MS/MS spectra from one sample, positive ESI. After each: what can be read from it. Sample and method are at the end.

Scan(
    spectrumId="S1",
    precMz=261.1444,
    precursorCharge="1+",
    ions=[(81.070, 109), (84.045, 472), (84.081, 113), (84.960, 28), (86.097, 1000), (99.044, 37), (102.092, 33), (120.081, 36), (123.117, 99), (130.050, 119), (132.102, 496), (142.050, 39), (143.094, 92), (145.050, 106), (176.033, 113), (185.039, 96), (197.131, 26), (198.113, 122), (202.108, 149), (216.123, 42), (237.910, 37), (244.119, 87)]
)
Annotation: Ion C11H21N2O5+, likely [M+H]+ of C11H20N2O5; structure open. Class: Carboxylic acids and derivatives. RT = 7.9 min.
Possible structures for C11H20N2O5 [M+H]+ (probability): gamma-Glutamylleucine, CC(C)CC(NC(=O)CCC(N)C(=O)O)C(=O)O 0.19; gamma-Glu-Ile, CCC(C)C(NC(=O)CCC(N)C(=O)O)C(=O)O 0.11; Glu-Leu, CC(C)CC(NC(=O)C(N)CCC(=O)O)C(=O)O 0.09; something else 0.61
Assigned peaks: m/z 244.119 C11H18NO5+ (NH3 lost); m/z 216.123 C10H18NO4+ (CH3NO lost); m/z 202.108 C9H16NO4+ (C2H5NO lost); m/z 198.113 C10H16NO3+ (CH5NO2 lost); m/z 145.050 C6H9O4+ (C5H12N2O lost); m/z 132.102 C6H14NO2+ (C5H7NO3 lost); m/z 130.050 C5H8NO3+ (C6H13NO2 lost); m/z 123.117 C9H15+ (C2H6N2O5 lost); m/z 86.097 C5H12N+ (C6H9NO5 lost); m/z 84.081 C5H10N+ (C6H11NO5 lost); m/z 84.045 C4H6NO+ (C7H15NO4 lost); m/z 81.070 C6H9+ (C5H12N2O5 lost)

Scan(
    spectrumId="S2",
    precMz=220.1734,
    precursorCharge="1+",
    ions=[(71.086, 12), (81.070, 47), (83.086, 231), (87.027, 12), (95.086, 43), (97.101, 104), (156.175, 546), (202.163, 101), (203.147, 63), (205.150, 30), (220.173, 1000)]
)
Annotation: Ion C11H26NOS+, likely [M+H]+ of C11H25NOS; structure open. RT = 7.9 min.
Possible structures for C11H25NOS [M+H]+ (probability): C[S+]([O-])CCCCCCCCCCN (in silico) 0.22; something else 0.78
Assigned peaks: m/z 220.173 precursor; m/z 203.147 C11H23OS+ (NH3 lost); m/z 202.163 C11H24NS+ (H2O lost); m/z 156.175 C10H22N+ (CH4OS lost); m/z 97.101 C7H13+ (C4H13NOS lost); m/z 95.086 C7H11+ (C4H15NOS lost); m/z 83.086 C6H11+ (C5H15NOS lost); m/z 81.070 C6H9+ (C5H17NOS lost)

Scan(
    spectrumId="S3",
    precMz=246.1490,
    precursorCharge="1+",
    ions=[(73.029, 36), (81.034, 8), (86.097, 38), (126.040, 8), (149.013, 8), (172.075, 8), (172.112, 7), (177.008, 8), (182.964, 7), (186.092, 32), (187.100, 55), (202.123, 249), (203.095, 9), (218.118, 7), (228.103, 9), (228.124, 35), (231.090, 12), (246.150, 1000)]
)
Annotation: The ion is C15H20NO2+. RT = 8.0 min.
Assigned peaks: m/z 246.150 precursor; m/z 202.123 C13H16NO+ (C2H4O lost); m/z 187.100 C12H13NO+•; m/z 186.092 C12H12NO+ (C3H8O lost); m/z 86.097 C5H12N+ (C10H8O2 lost); m/z 73.029 C3H5O2+ (C12H15N lost)

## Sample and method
Organism: Solanum lycopersicum
MS platform: Q Exactive
Method: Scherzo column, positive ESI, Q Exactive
Material: Surface
Extract: moist swab (50% ethanol)
Dataset: Tomato Endophyte Positive Mode
